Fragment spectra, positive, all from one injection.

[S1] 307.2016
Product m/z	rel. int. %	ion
86.0964	48	C5H12N+
87.0997	1
120.0808	100	C8H10N+
121.0842	5
160.1332	55	C8H18NO2+
161.1367	3
194.1177	11	C11H16NO2+
233.1650	10	C14H21N2O+ loss of C3H6O2
261.1604	2
289.1502	1
307.2015	10	precursor
Annotation: Ion C17H27N2O3+, likely [M+H]+ of C17H26N2O3; structure open. It comes off at 4.0 min.
Structure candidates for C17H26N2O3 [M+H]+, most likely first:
CCOC(=O)C(CC(C)C)NC(=O)C(N)Cc1ccccc1 (in silico) (20%)
other (80%)

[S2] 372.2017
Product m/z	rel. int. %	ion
119.0856	21	C9H11+
145.1013	20	C11H13+
161.0961	54	C11H13O+
175.1118	27	C12H15O+
177.1275	45	C12H17O+
179.1066	66	C11H15O2+
205.1224	26	C13H17O2+
223.1324	22	C13H19O3+
235.1327	21	C14H19O3+
255.1380	26	C17H19O2+
283.1329	37	C18H19O3+ loss of H11NO4
301.1435	70	C18H21O4+ loss of H9NO3
319.1540	100	C18H23O5+ loss of 2 H2O + NH3
337.1648	72	C18H25O6+ loss of H2O + NH3
Annotation: Composition C18H30NO7+; not identified further. It comes off at 4.0 min.

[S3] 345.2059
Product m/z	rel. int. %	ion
81.0699	14	C6H9+
87.0441	19	C4H7O2+
109.1012	32	C8H13+
145.1012	44	C11H13+
147.1169	18	C11H15+
157.1012	16	C12H13+
159.1168	28	C12H15+
182.0448	16
187.1482	65	C14H19+
199.1482	27	C15H19+
201.1639	43	C15H21+
309.1847	21	C21H25O2+ loss of 2 H2O
327.1953	58	C21H27O3+ loss of H2O
345.2065	100	precursor
Annotation: Composition C21H29O4+; not identified further. It comes off at 4.0 min.

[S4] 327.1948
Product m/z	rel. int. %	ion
95.0492	22	C6H7O+
107.0855	12	C8H11+
123.0441	18	C7H7O2+
141.0547	10	C7H9O3+
145.1012	44	C11H13+
157.1013	9	C12H13+
185.1325	10	C14H17+
186.1403	9	C14H18+•
187.1482	43	C14H19+
199.1482	12	C15H19+
271.1331	9	C17H19O3+ loss of C4H8
281.1891	11	C20H25O+ loss of CH2O2
309.1845	19	C21H25O2+ loss of H2O
327.1955	100	precursor
Annotation: Composition C21H27O3+; not identified further. May be an in-source fragment of S3. It comes off at 4.0 min.

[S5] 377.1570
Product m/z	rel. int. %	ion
107.0871	1
109.1028	1
145.1013	1
155.0316	1
245.1153	1	C13H18NaO3+
275.1259	2	C14H20NaO4+
295.1674	1
323.1635	1
331.1520	1
341.1742	2
359.1463	34	C18H24NaO6+ loss of H2O
359.1828	2
360.1496	4
377.1566	100	precursor
Annotation: Ion C18H26NaO7+, likely [M+Na]+ of C18H26O7; structure open. It comes off at 4.1 min.

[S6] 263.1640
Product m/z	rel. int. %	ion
81.0699	9	C6H9+
95.0491	20	C6H7O+
99.0440	7	C5H7O2+
105.0699	10	C8H9+
125.0596	8	C7H9O2+
133.1011	10	C10H13+
147.1167	27	C11H15+
151.0752	34	C9H11O2+
175.1116	12	C12H15O+ loss of C4H8O2
195.1015	12	C11H15O3+ loss of C5H8
203.1065	19	C13H15O2+ loss of C3H8O
221.1169	8	C13H17O3+ loss of C3H6
245.1535	22	C16H21O2+ loss of H2O
263.1639	100	precursor
Annotation: Composition C16H23O3+; not identified further. It comes off at 4.1 min.
Structure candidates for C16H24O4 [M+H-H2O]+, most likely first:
CC1CCCC=CC2CC(O)CC2C(O)C=CC(=O)O1 (28%)
other (72%)

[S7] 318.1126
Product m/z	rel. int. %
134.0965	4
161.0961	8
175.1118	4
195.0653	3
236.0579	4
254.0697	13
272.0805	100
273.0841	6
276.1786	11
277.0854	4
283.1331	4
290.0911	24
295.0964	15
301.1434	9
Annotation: Unknown. It comes off at 4.1 min.

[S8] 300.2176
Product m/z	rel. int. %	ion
100.1121	14
132.0808	27
146.1176	17
155.0339	15	C7H7O4+
159.1168	42	C12H15+
161.0961	16	C11H13O+
167.1067	17	C10H15O2+
179.1068	14
187.1481	22	C14H19+
201.1639	14	C15H21+ loss of CH9NO4
205.1223	21	C13H17O2+ loss of C3H13NO2
214.0694	16
247.1692	100	C16H23O2+ loss of 2 H2O + NH3
265.1800	16	C16H25O3+ loss of H2O + NH3
Annotation: Composition C16H30NO4+; not identified further. It comes off at 4.1 min.

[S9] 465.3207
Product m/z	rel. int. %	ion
85.0648	39	C5H9O+
113.0598	32	C6H9O2+
198.1126	23
239.1793	29	C18H23+
257.1900	33	C18H25O+
281.2264	30
299.2368	22	C21H31O+
393.2784	17	C27H37O2+ loss of H8O4
411.2886	33	C27H39O3+ loss of 3 H2O
428.2873	18
429.2990	36	C27H41O4+ loss of 2 H2O
446.2987	18
447.3101	100	C27H43O5+ loss of H2O
448.3135	22
Annotation: Composition C27H45O6+; not identified further. It comes off at 4.1 min.

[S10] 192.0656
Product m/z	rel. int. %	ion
105.0699	1
108.0443	2
131.0856	1
133.1011	2
145.1013	1
146.0603	1
147.1168	2
150.0549	3	C8H8NO2+ loss of C2H2O
150.0909	1
151.0390	2
164.0648	1
174.0550	77	C10H8NO2+ loss of H2O
175.0585	4
192.0651	100	precursor
Annotation: Composition C10H10NO3+; not identified further. It comes off at 4.1 min.

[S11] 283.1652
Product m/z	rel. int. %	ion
84.0808	6	C5H10N+
98.0964	5	C6H12N+
99.0441	5	C5H7O2+
110.0964	34	C7H12N+
112.1121	4
181.1700	4	C11H21N2+
209.1648	39	C12H21N2O+ loss of C2H2O3
210.1683	3
236.1282	3
237.1596	27	C13H21N2O2+ loss of CH2O2
238.1630	2
255.1703	100	C13H23N2O3+ loss of CO
256.1735	9
283.1650	85	precursor
Annotation: Ion C14H23N2O4+, likely [M+H]+ of C14H22N2O4; structure open. It comes off at 4.1 min.

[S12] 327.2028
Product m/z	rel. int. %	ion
58.0654	100	C3H8N+
86.0964	10	C5H12N+
100.0393	4
129.0657	6	C5H9N2O2+
171.1491	20	C9H19N2O+
196.1445	4	C10H18N3O+
199.1441	20	C10H19N2O2+
210.1600	8	C11H20N3O+
214.1185	58	C9H16N3O3+
224.1392	19	C11H18N3O2+
238.1549	27	C12H20N3O2+ loss of C3H7NO2
242.1498	6	C11H20N3O3+ loss of C4H7NO
270.1812	5	C13H24N3O3+ loss of C2H3NO
327.2017	21	precursor
Annotation: Ion C15H27N4O4+, likely [M+H]+ of C15H26N4O4; structure open. It comes off at 4.1 min.

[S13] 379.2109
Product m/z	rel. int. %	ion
81.0699	39	C6H9+
99.0805	41	C6H11O+
107.0856	42	C8H11+
109.1012	40	C8H13+
119.0856	48	C9H11+
121.1012	35	C9H13+
133.1012	37	C10H13+
145.1012	63	C11H13+
147.1168	31	C11H15+
187.1482	63	C14H19+
325.1796	55	C21H25O3+ loss of 3 H2O
343.1902	100	C21H27O4+ loss of 2 H2O
361.2000	85	C21H29O5+ loss of H2O
379.2106	41	precursor
Annotation: Composition C21H31O6+; not identified further. It comes off at 4.2 min.

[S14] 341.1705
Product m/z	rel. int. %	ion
84.0808	11	C5H10N+
120.0808	4	C8H10N+
168.1019	34	C9H14NO2+
184.1333	6	C10H18NO2+
194.1177	3	C11H16NO2+
249.1597	5	C14H21N2O2+ loss of C2H4O4
267.1703	50	C14H23N2O3+ loss of C2H2O3
268.1736	5
295.1652	40	C15H23N2O4+ loss of CH2O2
296.1685	5
313.1757	43	C15H25N2O5+ loss of CO
314.1791	5
323.1601	17	C16H23N2O5+ loss of H2O
341.1705	100	precursor
Annotation: Ion C16H25N2O6+, likely [M+H]+ of C16H24N2O6; structure open. It comes off at 4.2 min.

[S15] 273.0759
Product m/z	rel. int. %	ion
199.0753	6	C13H11O2+ loss of C2H2O3
203.0702	2
213.0543	1
217.0859	2
227.0702	16	C14H11O3+ loss of CH2O2
228.0737	1
231.0651	3	C13H11O4+ loss of C2H2O
241.0495	1
245.0808	13	C14H13O4+ loss of CO
246.0841	1
255.0651	49	C15H11O4+ loss of H2O
256.0687	5
258.0521	2
273.0756	100	precursor
Annotation: Composition C15H13O5+; not identified further. It comes off at 4.2 min.

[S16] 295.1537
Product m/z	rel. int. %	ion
95.0855	91	C7H11+
105.0699	7	C8H9+
111.0440	7	C6H7O2+
127.0389	23	C6H7O3+
129.0546	40	C6H9O3+
147.1168	15	C11H15+
153.0546	100	C8H9O3+
168.1018	8
175.1117	26	C12H15O+
213.1275	10	C15H17O+ loss of CH6O4
231.1375	8	C15H19O2+ loss of CH2O2 + H2O
241.1222	7	C16H17O2+ loss of 3 H2O
249.1476	10
295.1556	9	precursor
Annotation: Composition C16H23O5+; not identified further. It comes off at 4.2 min.

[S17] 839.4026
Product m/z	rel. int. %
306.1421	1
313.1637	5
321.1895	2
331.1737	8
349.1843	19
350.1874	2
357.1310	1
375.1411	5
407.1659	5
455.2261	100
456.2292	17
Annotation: No confident match or formula. It comes off at 4.2 min.

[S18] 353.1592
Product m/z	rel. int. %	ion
85.0284	41	C4H5O2+
119.0855	37	C9H11+
133.1012	33	C10H13+
161.0960	90	C11H13O+
175.1117	43	C12H15O+
177.1274	72	C12H17O+
179.1067	61	C11H15O2+
253.1223	32	C17H17O2+
271.1328	49	C17H19O3+ loss of CH6O4
272.0679	93
289.1433	39	C17H21O4+ loss of CH2O2 + H2O
299.1275	46	C18H19O4+ loss of 3 H2O
317.1382	100	C18H21O5+ loss of 2 H2O
335.1483	40	C18H23O6+ loss of H2O
Annotation: Ion C18H25O7+, likely [M+H]+ of C18H24O7; structure open. It comes off at 4.2 min.

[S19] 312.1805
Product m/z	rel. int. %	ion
95.0855	46	C7H11+
153.0546	100	C8H9O3+
154.0583	4
165.0547	6	C9H9O3+
168.1019	26	C9H14NO2+
196.0968	4	C10H14NO3+
213.1274	8	C15H17O+ loss of CH9NO4
231.1380	6	C15H19O2+ loss of CH7NO3
241.1222	8	C16H17O2+ loss of H9NO3
249.1480	10	C15H21O3+ loss of CH5NO2
256.1808	14
259.1328	8	C16H19O3+ loss of 2 H2O + NH3
277.1431	9	C16H21O4+ loss of H2O + NH3
295.1538	28	C16H23O5+ loss of NH3
Annotation: Composition C16H26NO5+; not identified further. It comes off at 4.2 min.

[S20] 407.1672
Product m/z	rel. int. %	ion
143.0838	1
185.0420	3
245.1148	1
275.1253	4	C14H20NaO4+
293.1107	2
305.1351	1
313.1408	4	C17H22NaO4+ loss of C2H6O4
329.1359	4	C17H22NaO5+ loss of C2H6O3
357.1306	29
358.1340	4
375.1413	100	C18H24NaO7+ loss of CH4O
376.1446	14
389.1527	3
407.1663	46	precursor
Annotation: Ion C19H28NaO8+, likely [M+Na]+ of C19H28O8; structure open. It comes off at 4.2 min.

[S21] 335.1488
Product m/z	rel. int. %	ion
119.0855	26	C9H11+
133.1012	20	C10H13+
154.0862	15
161.0961	100	C11H13O+
179.1066	44	C11H15O2+
253.1223	23	C17H17O2+ loss of CH6O4
257.1172	21	C16H17O3+ loss of C2H6O3
271.1328	34	C17H19O3+ loss of CH2O2 + H2O
273.0757	39	C15H13O5+ loss of C3H10O
289.1432	22	C17H21O4+ loss of CH2O2
293.0582	20
299.1276	24	C18H19O4+ loss of 2 H2O
317.1381	73	C18H21O5+ loss of H2O
335.1492	30	precursor
Annotation: Composition C18H23O6+; not identified further. It comes off at 4.2 min.

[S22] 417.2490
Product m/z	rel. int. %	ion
58.0654	32	C3H8N+
86.0964	5	C5H12N+
115.0866	20	C5H11N2O+
134.0965	100	C9H12N+
135.0999	6
143.0816	60	C6H11N2O2+
210.1602	5	C11H20N3O+
219.1130	14	C12H15N2O2+
238.1550	20	C12H20N3O2+
256.1649	5	C12H22N3O3+
304.1655	28	C16H22N3O3+
314.1861	5	C18H24N3O2+
329.1859	6	C19H25N2O3+ loss of C3H8N2O
417.2458	12	precursor
Annotation: Ion C22H33N4O4+, likely [M+H]+ of C22H32N4O4; structure open. It comes off at 4.2 min.
Structure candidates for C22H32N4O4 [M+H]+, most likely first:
CC(C)CC1N=C(O)C(C)N(C)C(=O)CN=C(O)C(Cc2ccccc2)N(C)C1=O (14%)
CC(C)CC1NC(=O)C(Cc2ccccc2)N(C)C(=O)CNC(=O)C(C)N(C)C1=O (in silico) (3%)
other (83%)

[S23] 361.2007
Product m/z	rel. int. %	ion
85.0284	34	C4H5O2+
95.0492	29	C6H7O+
109.1012	28	C8H13+
119.0856	35	C9H11+
133.1013	34	C10H13+
145.1012	53	C11H13+
147.1169	29	C11H15+
187.1482	84	C14H19+
203.1432	39	C14H19O+
221.1535	44	C14H21O2+
325.1798	54	C21H25O3+ loss of 2 H2O
343.1523	43
343.1906	100	C21H27O4+ loss of H2O
361.2014	93	precursor
Annotation: Precursor ion composition C21H29O5+; no structure assigned. It comes off at 4.2 min.

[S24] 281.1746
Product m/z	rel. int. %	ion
55.0182	3
73.0285	41	C3H5O2+
97.0285	8	C5H5O2+
115.0390	100	C5H7O3+
116.0423	3
147.1169	19	C11H15+
149.1325	10	C11H17+
165.1274	5	C11H17O+
175.1118	9	C12H15O+
236.1282	11
245.1537	4	C16H21O2+ loss of 2 H2O
258.0916	8
263.1642	5	C16H23O3+ loss of H2O
281.1755	10	precursor
Annotation: Ion C16H25O4+, likely [M+H]+ of C16H24O4; structure open. It comes off at 4.2 min.

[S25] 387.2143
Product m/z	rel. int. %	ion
93.0699	4	C7H9+
95.0855	3	C7H11+
150.0913	8
163.0365	6	C7H8NaO3+
213.1270	2	C15H17O+
226.1229	3
229.1563	8	C14H22NaO+
241.1219	12
247.1669	40	C14H24NaO2+
248.1703	4
259.1329	22	C16H19O3+
260.1367	3
369.2048	9	C21H30NaO4+ loss of H2O
387.2148	100	precursor
Annotation: Ion C21H32NaO5+, likely [M+Na]+ of C21H32O5; structure open. It comes off at 4.2 min.

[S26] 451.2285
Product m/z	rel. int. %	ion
185.0422	3
277.1222	4
279.1381	4
289.1785	4
319.1887	8	C17H28NaO4+
357.2036	3
373.1974	3
401.1933	11
415.1720	2
419.2037	100	C21H32NaO7+ loss of CH4O
420.2071	15
433.1816	6
433.2271	3
451.2326	64	precursor
Annotation: Ion C22H36NaO8+, likely [M+Na]+ of C22H36O8; structure open. It comes off at 4.2 min.

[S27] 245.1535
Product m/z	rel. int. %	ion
97.0284	7	C5H5O2+
99.0441	45	C5H7O2+
133.1012	9	C10H13+
147.1168	8	C11H15+ loss of C5H6O2
151.0753	4	C9H11O2+ loss of C7H10
161.0960	17	C11H13O+ loss of C5H8O
163.0753	7	C10H11O2+ loss of C6H10
167.0888	8
175.0753	6	C11H11O2+ loss of C5H10
203.1066	100	C13H15O2+ loss of C3H6
204.1100	7
217.1220	8	C14H17O2+ loss of C2H4
227.1096	9
245.1535	95	precursor
Annotation: Composition C16H21O2+; not identified further. It comes off at 4.2 min.

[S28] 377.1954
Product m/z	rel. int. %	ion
123.0440	47	C7H7O2+
145.1011	28	C11H13+
173.1325	22	C13H17+
201.1274	23	C14H17O+
219.1378	24	C14H19O2+
267.1744	32	C19H23O+
295.1689	39	C20H23O2+ loss of CH6O4
313.1796	43	C20H25O3+ loss of CH2O2 + H2O
323.1639	37	C21H23O3+ loss of 3 H2O
341.1744	77	C21H25O4+ loss of 2 H2O
359.1454	32
359.1853	100	C21H27O5+ loss of H2O
360.1848	28
377.1963	21	precursor
Annotation: Composition C21H29O6+; not identified further. Class: Prenol lipids. It comes off at 4.2 min.

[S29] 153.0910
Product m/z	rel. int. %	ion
55.0182	11	C3H3O+ loss of C6H10O
79.0542	6	C6H7+ loss of C3H6O2
83.0491	4	C5H7O+ loss of C4H6O
93.0699	15	C7H9+ loss of C2H4O2
97.0284	11	C5H5O2+ loss of C4H8
107.0855	15	C8H11+ loss of CH2O2
110.0601	9
111.0441	5	C6H7O2+ loss of C3H6
111.0804	40	C7H11O+ loss of C2H2O
112.0393	7
115.0390	17
125.0961	25	C8H13O+ loss of CO
135.0804	38	C9H11O+ loss of H2O
153.0909	100	precursor
Annotation: Composition C9H13O2+; not identified further. It comes off at 4.2 min.

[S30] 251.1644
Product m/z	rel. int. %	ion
55.0546	32	C4H7+
95.0855	14	C7H11+
97.1012	59	C7H13+
139.0391	21	C7H7O3+
139.0754	22	C8H11O2+
145.1012	14	C11H13+
147.1169	16	C11H15+
155.0703	55	C8H11O3+ loss of C7H12
167.0703	16	C9H11O3+ loss of C6H12
173.1325	38	C13H17+ loss of C2H6O3
187.1482	21	C14H19+ loss of CH2O2 + H2O
205.1587	28	C14H21O+ loss of CH2O2
233.1536	81	C15H21O2+ loss of H2O
251.1642	100	precursor
Annotation: Composition C15H23O3+; not identified further. It comes off at 4.3 min.

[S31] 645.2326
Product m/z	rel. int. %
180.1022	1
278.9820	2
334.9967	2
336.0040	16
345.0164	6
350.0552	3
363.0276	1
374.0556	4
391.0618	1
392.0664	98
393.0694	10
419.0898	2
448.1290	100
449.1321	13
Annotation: No confident match or formula. It comes off at 4.3 min.

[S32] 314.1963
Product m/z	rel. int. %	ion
97.1012	15	C7H13+
155.0702	30	C8H11O3+
173.0962	44
173.1322	20	C13H17+
187.1483	19	C14H19+
215.1430	40	C15H19O+ loss of CH9NO4
233.1536	80	C15H21O2+ loss of CH7NO3
243.1379	62	C16H19O2+ loss of H9NO3
251.1641	90	C15H23O3+ loss of CH5NO2
261.1485	100	C16H21O3+ loss of 2 H2O + NH3
262.1518	12
272.0921	12
279.1590	38	C16H23O4+ loss of H2O + NH3
297.1695	40	C16H25O5+ loss of NH3
Annotation: Ion C16H28NO5+, likely [M+NH4]+ of C16H24O5; structure open. It comes off at 4.3 min.

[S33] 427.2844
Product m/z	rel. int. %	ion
67.0544	26	C5H7+
85.0648	100	C5H9O+
95.0492	30	C6H7O+
113.0597	67	C6H9O2+
125.0598	37	C7H9O2+
249.1639	34	C19H21+
267.1744	92	C19H23O+
281.1497	72
282.1528	33
285.1848	50	C19H25O2+
297.2207	27	C21H29O+
386.1744	29
391.2631	33	C27H35O2+ loss of 2 H2O
409.2740	65	C27H37O3+ loss of H2O
Annotation: Composition C27H39O4+; not identified further. This ion alone may not settle the call. It comes off at 4.3 min.

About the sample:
Organism: Alternaria
Instrument: Q Exactive
Extract: ethyl acetate
Material: fungal culture extract
Time: 3 weeks
Method: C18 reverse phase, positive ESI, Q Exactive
Dataset: Chemical and Genetic Fungal Diversity
MassIVE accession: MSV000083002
